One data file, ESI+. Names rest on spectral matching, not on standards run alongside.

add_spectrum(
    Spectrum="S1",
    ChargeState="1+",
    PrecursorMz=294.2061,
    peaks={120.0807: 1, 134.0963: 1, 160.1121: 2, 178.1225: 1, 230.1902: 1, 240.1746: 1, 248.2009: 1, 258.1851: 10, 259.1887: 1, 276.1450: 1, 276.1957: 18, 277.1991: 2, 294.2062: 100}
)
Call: Ion C17H28NO3+, likely [M+H]+ of C17H27NO3; structure open. Estimated probability 0.96. Retention 0.6 min.
Candidates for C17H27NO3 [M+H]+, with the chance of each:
  CC1CC(O)C23CCCN4CC(O)CC2(C4)C(=O)CC3C1 (in silico) 0.12
  none of these 0.88
Assigned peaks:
  294.2062 precursor
  276.1957 C17H26NO2+ loss of H2O
  258.1851 C17H24NO+ loss of 2 H2O
  248.2009 C16H26NO+ loss of CH2O2
  230.1902 C16H24N+ loss of CH2O2 + H2O
  178.1225 C11H16NO+
  160.1121 C11H14N+
  120.0807 C8H10N+

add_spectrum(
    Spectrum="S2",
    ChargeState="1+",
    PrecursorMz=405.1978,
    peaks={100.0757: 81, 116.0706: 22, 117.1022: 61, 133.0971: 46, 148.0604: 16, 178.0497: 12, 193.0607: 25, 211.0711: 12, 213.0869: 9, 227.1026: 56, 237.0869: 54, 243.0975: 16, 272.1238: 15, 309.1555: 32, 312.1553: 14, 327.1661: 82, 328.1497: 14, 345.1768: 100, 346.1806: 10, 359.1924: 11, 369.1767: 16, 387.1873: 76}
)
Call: Ion C16H29N4O8+, likely [M+H]+ of C16H28N4O8; structure open. Estimated probability 0.98. Retention 0.6 min.
Candidates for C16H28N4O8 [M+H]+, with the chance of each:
  CC(=O)NCCCNC(=O)CC(O)(CC(=O)NCCCN(O)C(C)=O)C(=O)O 0.47
  none of these 0.53
Assigned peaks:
  387.1873 C16H27N4O7+ loss of H2O
  369.1767 C16H25N4O6+ loss of 2 H2O
  359.1924 C15H27N4O6+ loss of CH2O2
  345.1768 C14H25N4O6+ loss of C2H4O2
  328.1497 C14H22N3O6+ loss of C2H7NO2
  327.1661 C14H23N4O5+ loss of C2H6O3
  312.1553 C14H22N3O5+ loss of C2H7NO3
  272.1238 C11H18N3O5+
  243.0975 C10H15N2O5+
  227.1026 C10H15N2O4+
  213.0869 C9H13N2O4+
  211.0711 C9H11N2O4+
  193.0607 C9H9N2O3+
  178.0497 C9H8NO3+
  148.0604 C5H10NO4+
  133.0971 C5H13N2O2+
  117.1022 C5H13N2O+
  116.0706 C5H10NO2+
  100.0757 C5H10NO+

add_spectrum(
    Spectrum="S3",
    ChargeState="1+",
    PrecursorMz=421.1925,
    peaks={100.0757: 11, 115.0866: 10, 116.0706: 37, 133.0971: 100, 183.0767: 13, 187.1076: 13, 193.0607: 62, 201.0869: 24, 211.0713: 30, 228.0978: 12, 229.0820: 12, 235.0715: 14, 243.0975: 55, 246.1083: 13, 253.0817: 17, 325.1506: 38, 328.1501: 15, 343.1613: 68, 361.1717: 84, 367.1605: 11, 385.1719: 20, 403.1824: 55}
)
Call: C16H28N4O9, [M+H]+: Schizokinen or an isomer (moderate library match). CC(=O)N(O)CCCNC(=O)CC(O)(CC(=O)NCCCN(O)C(C)=O)C(=O)O. Retention 0.8 min.
Assigned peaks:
  403.1824 C16H27N4O8+ loss of H2O
  361.1717 C14H25N4O7+ loss of C2H4O2
  343.1613 C14H23N4O6+ loss of C2H6O3
  328.1501 C14H22N3O6+ loss of C2H7NO3
  325.1506 C14H21N4O5+ loss of C2H8O4
  246.1083 C9H16N3O5+
  243.0975 C10H15N2O5+
  229.0820 C9H13N2O5+
  228.0978 C9H14N3O4+
  211.0713 C9H11N2O4+
  201.0869 C8H13N2O4+
  193.0607 C9H9N2O3+
  183.0767 C8H11N2O3+
  133.0971 C5H13N2O2+
  116.0706 C5H10NO2+
  115.0866 C5H11N2O+
  100.0757 C5H10NO+

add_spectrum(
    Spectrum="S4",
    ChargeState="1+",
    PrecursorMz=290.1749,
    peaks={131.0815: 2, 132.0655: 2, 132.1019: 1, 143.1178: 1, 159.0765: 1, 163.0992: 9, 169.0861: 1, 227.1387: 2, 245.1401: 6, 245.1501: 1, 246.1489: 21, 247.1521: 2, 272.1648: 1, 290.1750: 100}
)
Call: Best ion formula, uncertain: C17H24NO3+. Estimated probability 0.89. Retention 0.9 min.
Assigned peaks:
  290.1750 precursor
  246.1489 C15H20NO2+ loss of C2H4O
  245.1401 C15H19NO2+•
  169.0861 C9H13O3+
  163.0992 C10H13NO+•
  132.1019 C6H14NO2+
  132.0655 C5H10NO3+

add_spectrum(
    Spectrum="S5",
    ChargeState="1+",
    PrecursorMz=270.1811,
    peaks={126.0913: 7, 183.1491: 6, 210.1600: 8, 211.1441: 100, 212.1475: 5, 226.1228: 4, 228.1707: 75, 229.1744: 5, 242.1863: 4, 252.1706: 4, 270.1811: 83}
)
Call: Ion C13H24N3O3+, likely [M+H]+ of C13H23N3O3; structure open. Likely class: Carboxylic acids and derivatives. Estimated probability 0.87. Retention 1.7 min.
Candidates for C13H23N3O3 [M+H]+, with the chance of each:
  CC(=O)NCCCCC1NC(=O)C(C(C)C)NC1=O (in silico) 0.16
  none of these 0.84
Assigned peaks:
  270.1811 precursor
  228.1707 C11H22N3O2+ loss of C2H2O
  211.1441 C11H19N2O2+ loss of C2H5NO
  210.1600 C11H20N3O+ loss of C2H4O2
  183.1491 C10H19N2O+ loss of C3H5NO2
  126.0913 C7H12NO+

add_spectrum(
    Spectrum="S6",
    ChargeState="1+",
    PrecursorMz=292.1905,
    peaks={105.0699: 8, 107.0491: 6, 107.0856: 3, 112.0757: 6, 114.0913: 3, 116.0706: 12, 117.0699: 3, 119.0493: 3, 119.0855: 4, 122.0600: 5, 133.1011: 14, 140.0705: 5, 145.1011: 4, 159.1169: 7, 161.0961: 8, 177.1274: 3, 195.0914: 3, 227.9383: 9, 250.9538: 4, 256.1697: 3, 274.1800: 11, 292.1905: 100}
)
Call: Ion C17H26NO3+, likely [M+H]+ of C17H25NO3; structure open. Estimated probability 0.82. Retention 1.8 min.
Assigned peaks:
  292.1905 precursor
  274.1800 C17H24NO2+ loss of H2O
  256.1697 C17H22NO+ loss of 2 H2O
  177.1274 C12H17O+
  161.0961 C11H13O+
  159.1169 C12H15+
  145.1011 C11H13+
  140.0705 C7H10NO2+
  133.1011 C10H13+
  122.0600 C7H8NO+
  119.0855 C9H11+
  119.0493 C8H7O+
  117.0699 C9H9+
  116.0706 C5H10NO2+
  114.0913 C6H12NO+
  112.0757 C6H10NO+
  107.0856 C8H11+
  107.0491 C7H7O+
  105.0699 C8H9+

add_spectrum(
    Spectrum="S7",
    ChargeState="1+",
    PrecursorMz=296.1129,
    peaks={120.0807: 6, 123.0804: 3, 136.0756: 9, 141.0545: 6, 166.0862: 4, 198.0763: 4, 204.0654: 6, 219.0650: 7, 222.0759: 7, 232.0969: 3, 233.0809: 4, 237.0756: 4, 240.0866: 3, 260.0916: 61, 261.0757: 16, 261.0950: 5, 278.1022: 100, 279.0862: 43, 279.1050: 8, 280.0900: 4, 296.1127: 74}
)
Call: The ion is C14H18NO6+. Estimated probability 1.00. Retention 1.9 min.
Assigned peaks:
  296.1127 precursor
  279.0862 C14H15O6+ loss of NH3
  278.1022 C14H16NO5+ loss of H2O
  261.0757 C14H13O5+ loss of H2O + NH3
  260.0916 C14H14NO4+ loss of 2 H2O
  237.0756 C12H13O5+ loss of C2H5NO
  222.0759 C11H12NO4+ loss of C3H6O2
  219.0650 C12H11O4+ loss of C2H7NO2
  204.0654 C11H10NO3+ loss of C3H8O3
  141.0545 C7H9O3+
  136.0756 C8H10NO+
  120.0807 C8H10N+

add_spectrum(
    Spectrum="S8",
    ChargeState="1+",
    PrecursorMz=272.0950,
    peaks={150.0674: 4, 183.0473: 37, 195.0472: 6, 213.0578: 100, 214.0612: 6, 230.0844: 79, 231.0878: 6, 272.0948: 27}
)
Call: The ion is C12H18NO4S+. Estimated probability 0.99. Retention 1.9 min.
Assigned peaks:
  272.0948 precursor
  230.0844 C10H16NO3S+ loss of C2H2O
  213.0578 C10H13O3S+ loss of C2H5NO
  195.0472 C10H11O2S+ loss of C2H7NO2
  183.0473 C9H11O2S+ loss of C3H7NO2

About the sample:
Organism: Streptomyces sp.
Mass spectrometer: Q Exactive
Time: 14 days
Medium: ISP-2 agar
Material: culture extract
Method: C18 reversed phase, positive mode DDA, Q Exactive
Extract: methanol
Title: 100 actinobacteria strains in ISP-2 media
